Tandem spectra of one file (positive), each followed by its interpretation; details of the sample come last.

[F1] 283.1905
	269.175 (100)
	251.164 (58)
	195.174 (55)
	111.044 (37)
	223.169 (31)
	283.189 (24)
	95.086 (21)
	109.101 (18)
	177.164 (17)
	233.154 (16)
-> The ion is C16H27O4+. RT 21.2 min.

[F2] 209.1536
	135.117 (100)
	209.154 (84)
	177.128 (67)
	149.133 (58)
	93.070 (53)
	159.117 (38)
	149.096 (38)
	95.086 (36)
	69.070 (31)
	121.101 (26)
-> The ion is C13H21O2+. May be an in-source fragment. RT 21.3 min.

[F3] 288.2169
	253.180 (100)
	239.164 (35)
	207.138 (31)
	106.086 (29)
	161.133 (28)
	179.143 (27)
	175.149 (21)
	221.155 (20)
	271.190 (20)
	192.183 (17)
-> The ion is C15H30NO4+. RT 21.3 min.

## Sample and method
Listed for the study as a whole: Synechococcus, environmental samples
MS platform: Q Exactive HF
Preparation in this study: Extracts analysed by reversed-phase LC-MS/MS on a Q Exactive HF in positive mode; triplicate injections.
Method: positive mode LC-MS/MS, Q Exactive HF
Project: DOM Interlab-LCMS 2021 - Lab24
Accession: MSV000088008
